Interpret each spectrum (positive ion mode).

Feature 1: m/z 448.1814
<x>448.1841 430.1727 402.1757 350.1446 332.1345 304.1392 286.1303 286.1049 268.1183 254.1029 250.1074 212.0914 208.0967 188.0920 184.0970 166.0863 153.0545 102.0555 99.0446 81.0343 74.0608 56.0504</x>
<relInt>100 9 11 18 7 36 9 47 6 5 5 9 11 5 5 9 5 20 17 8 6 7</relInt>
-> Tentative composition C19H30NO11+. (p = 0.77). Energy setting: 27.5.
Fragment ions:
56.0504: C3H6N+
74.0608: C3H8NO+
81.0343: C5H5O+
99.0446: C5H7O2+
102.0555: C4H8NO2+
153.0545: C8H9O3+
166.0863: C9H12NO2+
184.0970: C9H14NO3+
188.0920: C8H14NO4+
208.0967: C11H14NO3+
212.0914: C10H14NO4+
250.1074: C13H16NO4+
254.1029: C12H16NO5+
268.1183: C13H18NO5+
286.1049: C13H18O7+•
304.1392: C13H22NO7+
332.1345: C14H22NO8+
350.1446: C14H24NO9+
402.1757: C18H28NO9+
430.1727: C19H28NO10+
448.1841: precursor

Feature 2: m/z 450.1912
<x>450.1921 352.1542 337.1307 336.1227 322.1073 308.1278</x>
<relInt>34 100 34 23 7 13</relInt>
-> C26H28NO6+; most likely C26H28NO6 as [M]+. No structure assigned. (p = 0.78). Energy setting: 27.5.
Fragment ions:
308.1278: C19H18NO3+
322.1073: C19H16NO4+
336.1227: C20H18NO4+
337.1307: C20H19NO4+•
352.1542: C21H22NO4+
450.1921: precursor

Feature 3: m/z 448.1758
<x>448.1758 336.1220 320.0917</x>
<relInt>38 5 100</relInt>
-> The ion is C26H26NO6+. (p = 0.97). Energy setting: 27.5.
Fragment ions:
320.0917: C19H14NO4+
336.1220: C20H18NO4+
448.1758: precursor

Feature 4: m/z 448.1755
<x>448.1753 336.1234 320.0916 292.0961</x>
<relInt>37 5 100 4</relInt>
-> The ion is C26H26NO6+. (p = 0.97). Energy setting: 27.5.
Fragment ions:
292.0961: C18H14NO3+
320.0916: C19H14NO4+
336.1234: C20H18NO4+
448.1753: precursor

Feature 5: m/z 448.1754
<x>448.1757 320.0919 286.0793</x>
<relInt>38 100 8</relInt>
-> The ion is C26H26NO6+. (p = 0.97). Energy setting: 27.5.
Fragment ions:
320.0919: C19H14NO4+
448.1757: precursor

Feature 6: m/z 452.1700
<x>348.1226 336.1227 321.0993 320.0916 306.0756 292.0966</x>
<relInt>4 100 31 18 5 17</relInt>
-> C25H26NO7+; most likely C25H26NO7 as [M]+. No structure assigned. (p = 0.70). Energy setting: 27.5.
Fragment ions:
292.0966: C18H14NO3+
306.0756: C18H12NO4+
320.0916: C19H14NO4+
321.0993: C19H15NO4+•
336.1227: C20H18NO4+
348.1226: C21H18NO4+

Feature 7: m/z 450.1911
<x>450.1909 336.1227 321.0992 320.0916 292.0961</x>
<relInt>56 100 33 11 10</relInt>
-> C26H28NO6+; most likely C26H28NO6 as [M]+. No structure assigned. (p = 0.87). Energy setting: 27.5.
Fragment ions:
292.0961: C18H14NO3+
320.0916: C19H14NO4+
321.0992: C19H15NO4+•
336.1227: C20H18NO4+
450.1909: precursor

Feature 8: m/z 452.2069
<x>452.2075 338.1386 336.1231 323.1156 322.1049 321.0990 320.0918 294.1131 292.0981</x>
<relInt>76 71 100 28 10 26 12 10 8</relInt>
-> The ion is C26H30NO6+. (p = 0.97). Energy setting: 27.5.
Fragment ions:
292.0981: C18H14NO3+
294.1131: C18H16NO3+
320.0918: C19H14NO4+
321.0990: C19H15NO4+•
323.1156: C19H17NO4+•
336.1231: C20H18NO4+
338.1386: C20H20NO4+
452.2075: precursor

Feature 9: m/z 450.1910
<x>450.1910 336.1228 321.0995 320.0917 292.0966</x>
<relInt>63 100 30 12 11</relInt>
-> C26H28NO6+; most likely C26H28NO6 as [M]+. No structure assigned. (p = 0.87). Energy setting: 27.5.
Fragment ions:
292.0966: C18H14NO3+
320.0917: C19H14NO4+
321.0995: C19H15NO4+•
336.1228: C20H18NO4+
450.1910: precursor

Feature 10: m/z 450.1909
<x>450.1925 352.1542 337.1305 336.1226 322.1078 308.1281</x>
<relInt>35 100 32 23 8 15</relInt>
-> C26H28NO6+; most likely C26H28NO6 as [M]+. No structure assigned. (p = 0.78). Energy setting: 27.5.
Fragment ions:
308.1281: C19H18NO3+
322.1078: C19H16NO4+
336.1226: C20H18NO4+
337.1305: C20H19NO4+•
352.1542: C21H22NO4+
450.1925: precursor

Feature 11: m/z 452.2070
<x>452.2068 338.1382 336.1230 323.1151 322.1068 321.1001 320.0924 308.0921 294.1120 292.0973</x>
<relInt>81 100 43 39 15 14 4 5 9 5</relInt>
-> The ion is C26H30NO6+. (p = 0.97). Energy setting: 27.5.
Fragment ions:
292.0973: C18H14NO3+
294.1120: C18H16NO3+
308.0921: C18H14NO4+
320.0924: C19H14NO4+
321.1001: C19H15NO4+•
322.1068: C19H16NO4+
323.1151: C19H17NO4+•
336.1230: C20H18NO4+
338.1382: C20H20NO4+
452.2068: precursor

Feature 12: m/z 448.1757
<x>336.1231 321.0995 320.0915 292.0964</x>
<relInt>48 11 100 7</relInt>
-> The ion is C26H26NO6+. (p = 0.97). Energy setting: 27.5.
Fragment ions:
292.0964: C18H14NO3+
320.0915: C19H14NO4+
321.0995: C19H15NO4+•
336.1231: C20H18NO4+

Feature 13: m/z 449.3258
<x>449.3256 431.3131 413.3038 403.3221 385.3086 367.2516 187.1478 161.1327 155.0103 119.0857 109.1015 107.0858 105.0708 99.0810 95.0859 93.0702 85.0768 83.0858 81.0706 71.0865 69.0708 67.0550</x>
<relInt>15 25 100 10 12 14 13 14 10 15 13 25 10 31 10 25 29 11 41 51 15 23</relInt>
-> The ion is C27H45O5+. (p = 0.97). Energy setting: 27.5.
Fragment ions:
67.0550: C5H7+
69.0708: C5H9+
71.0865: C5H11+
81.0706: C6H9+
83.0858: C6H11+
93.0702: C7H9+
95.0859: C7H11+
99.0810: C6H11O+
105.0708: C8H9+
107.0858: C8H11+
109.1015: C8H13+
119.0857: C9H11+
161.1327: C12H17+
187.1478: C14H19+
403.3221: C26H43O3+
413.3038: C27H41O3+
449.3256: precursor

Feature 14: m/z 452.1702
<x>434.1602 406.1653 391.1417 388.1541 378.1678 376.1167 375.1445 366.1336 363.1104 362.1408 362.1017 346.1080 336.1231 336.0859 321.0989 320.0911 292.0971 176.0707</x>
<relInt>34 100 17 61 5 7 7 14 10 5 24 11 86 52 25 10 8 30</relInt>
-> The ion is C25H26NO7+. (p = 0.98). Energy setting: 27.5.
Fragment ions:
176.0707: C10H10NO2+
292.0971: C18H14NO3+
320.0911: C19H14NO4+
321.0989: C19H15NO4+•
336.0859: C19H14NO5+
336.1231: C20H18NO4+
346.1080: C21H16NO4+
362.1017: C21H16NO5+
363.1104: C21H17NO5+•
366.1336: C21H20NO5+
375.1445: C20H23O7+
376.1167: C22H18NO5+
388.1541: C24H22NO4+
391.1417: C23H21NO5+•
406.1653: C24H24NO5+
434.1602: C25H24NO6+

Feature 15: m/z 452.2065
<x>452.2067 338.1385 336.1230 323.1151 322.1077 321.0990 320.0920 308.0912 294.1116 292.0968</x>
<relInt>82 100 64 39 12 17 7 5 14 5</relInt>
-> The ion is C26H30NO6+. (p = 0.97). Energy setting: 27.5.
Fragment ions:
292.0968: C18H14NO3+
294.1116: C18H16NO3+
308.0912: C18H14NO4+
320.0920: C19H14NO4+
321.0990: C19H15NO4+•
322.1077: C19H16NO4+
323.1151: C19H17NO4+•
336.1230: C20H18NO4+
338.1385: C20H20NO4+
452.2067: precursor

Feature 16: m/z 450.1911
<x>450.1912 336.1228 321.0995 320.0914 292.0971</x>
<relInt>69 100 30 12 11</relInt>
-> C26H28NO6+; most likely C26H28NO6 as [M]+. No structure assigned. (p = 0.87). Energy setting: 27.5.
Fragment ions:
292.0971: C18H14NO3+
320.0914: C19H14NO4+
321.0995: C19H15NO4+•
336.1228: C20H18NO4+
450.1912: precursor

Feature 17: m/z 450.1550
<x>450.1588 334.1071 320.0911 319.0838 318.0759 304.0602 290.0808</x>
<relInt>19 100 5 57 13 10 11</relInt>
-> Tentative composition C25H24NO7+. (p = 0.76). Energy setting: 27.5.
Fragment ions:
290.0808: C18H12NO3+
304.0602: C18H10NO4+
318.0759: C19H12NO4+
319.0838: C19H13NO4+•
320.0911: C19H14NO4+
334.1071: C20H16NO4+
450.1588: precursor

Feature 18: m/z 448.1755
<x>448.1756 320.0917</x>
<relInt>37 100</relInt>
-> The ion is C26H26NO6+. (p = 0.97). Energy setting: 27.5.
Fragment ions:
320.0917: C19H14NO4+
448.1756: precursor

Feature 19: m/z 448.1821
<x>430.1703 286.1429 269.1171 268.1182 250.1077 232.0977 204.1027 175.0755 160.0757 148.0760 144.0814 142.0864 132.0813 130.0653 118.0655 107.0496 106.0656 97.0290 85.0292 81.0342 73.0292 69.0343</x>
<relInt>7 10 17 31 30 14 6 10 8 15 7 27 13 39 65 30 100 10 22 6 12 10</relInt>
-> C19H30NO11+; most likely C19H29NO11 as [M+H]+. No structure assigned. (p = 0.93). Energy setting: 27.5.
Fragment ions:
69.0343: C4H5O+
73.0292: C3H5O2+
81.0342: C5H5O+
85.0292: C4H5O2+
97.0290: C5H5O2+
106.0656: C7H8N+
107.0496: C7H7O+
118.0655: C8H8N+
130.0653: C9H8N+
132.0813: C9H10N+
142.0864: C7H12NO2+
144.0814: C10H10N+
148.0760: C9H10NO+
160.0757: C10H10NO+
175.0755: C11H11O2+
204.1027: C12H14NO2+
232.0977: C13H14NO3+
250.1077: C13H16NO4+
268.1182: C13H18NO5+
269.1171: C17H17O3+
286.1429: C17H20NO3+
430.1703: C19H28NO10+

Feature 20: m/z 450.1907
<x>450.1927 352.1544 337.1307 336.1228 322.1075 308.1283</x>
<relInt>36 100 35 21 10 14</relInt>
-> C26H28NO6+; most likely C26H28NO6 as [M]+. No structure assigned. (p = 0.78). Energy setting: 27.5.
Fragment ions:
308.1283: C19H18NO3+
322.1075: C19H16NO4+
336.1228: C20H18NO4+
337.1307: C20H19NO4+•
352.1544: C21H22NO4+
450.1927: precursor

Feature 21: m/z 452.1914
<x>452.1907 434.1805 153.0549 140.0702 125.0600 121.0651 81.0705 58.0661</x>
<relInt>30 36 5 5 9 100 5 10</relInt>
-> Tentative composition C22H30NO9+. (p = 0.68). Energy setting: 27.5.
Fragment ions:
58.0661: C3H8N+
81.0705: C6H9+
121.0651: C8H9O+
125.0600: C7H9O2+
140.0702: C7H10NO2+
153.0549: C8H9O3+
434.1805: C22H28NO8+
452.1907: precursor

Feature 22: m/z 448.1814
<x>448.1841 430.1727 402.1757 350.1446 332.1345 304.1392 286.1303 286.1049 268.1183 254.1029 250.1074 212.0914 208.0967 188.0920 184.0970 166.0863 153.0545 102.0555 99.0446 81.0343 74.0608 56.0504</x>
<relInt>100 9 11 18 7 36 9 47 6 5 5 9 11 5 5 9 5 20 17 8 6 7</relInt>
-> Tentative composition C19H30NO11+. (p = 0.77). Energy setting: 27.5.
Fragment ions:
56.0504: C3H6N+
74.0608: C3H8NO+
81.0343: C5H5O+
99.0446: C5H7O2+
102.0555: C4H8NO2+
153.0545: C8H9O3+
166.0863: C9H12NO2+
184.0970: C9H14NO3+
188.0920: C8H14NO4+
208.0967: C11H14NO3+
212.0914: C10H14NO4+
250.1074: C13H16NO4+
254.1029: C12H16NO5+
268.1183: C13H18NO5+
286.1049: C13H18O7+•
304.1392: C13H22NO7+
332.1345: C14H22NO8+
350.1446: C14H24NO9+
402.1757: C18H28NO9+
430.1727: C19H28NO10+
448.1841: precursor

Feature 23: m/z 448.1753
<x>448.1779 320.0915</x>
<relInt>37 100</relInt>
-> The ion is C26H26NO6+. (p = 0.97). Energy setting: 27.5.
Fragment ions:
320.0915: C19H14NO4+
448.1779: precursor

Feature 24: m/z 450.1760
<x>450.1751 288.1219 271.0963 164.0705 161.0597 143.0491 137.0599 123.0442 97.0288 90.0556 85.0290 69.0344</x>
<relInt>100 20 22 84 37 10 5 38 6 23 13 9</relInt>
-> C22H28NO9+; most likely C22H27NO9 as [M+H]+. No structure assigned. Class: Isoquinolines and derivatives. (p = 0.98). Energy setting: 27.5.
Fragment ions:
69.0344: C4H5O+
85.0290: C4H5O2+
90.0556: C3H8NO2+
97.0288: C5H5O2+
123.0442: C7H7O2+
137.0599: C8H9O2+
143.0491: C10H7O+
161.0597: C10H9O2+
164.0705: C9H10NO2+
271.0963: C16H15O4+
450.1751: precursor
Chance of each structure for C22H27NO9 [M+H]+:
OCC1OC(Oc2cc(CC3NCCc4cc(O)c(O)cc43)ccc2O)C(O)C(O)C1O (in silico) (0.13)
OCC1OC(Oc2ccc(CC3NCCc4cc(O)c(O)cc43)cc2O)C(O)C(O)C1O (in silico) (0.04)
other (0.83)

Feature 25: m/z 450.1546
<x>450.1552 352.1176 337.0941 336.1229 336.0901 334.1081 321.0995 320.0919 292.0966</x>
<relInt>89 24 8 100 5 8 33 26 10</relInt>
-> Tentative composition C25H24NO7+. (p = 0.81). Energy setting: 27.5.
Fragment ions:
292.0966: C18H14NO3+
320.0919: C19H14NO4+
321.0995: C19H15NO4+•
334.1081: C20H16NO4+
336.1229: C20H18NO4+
352.1176: C20H18NO5+
450.1552: precursor

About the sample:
Species named by the depositors: Coptis chinensis
Acquired on: Q Exactive
Dataset: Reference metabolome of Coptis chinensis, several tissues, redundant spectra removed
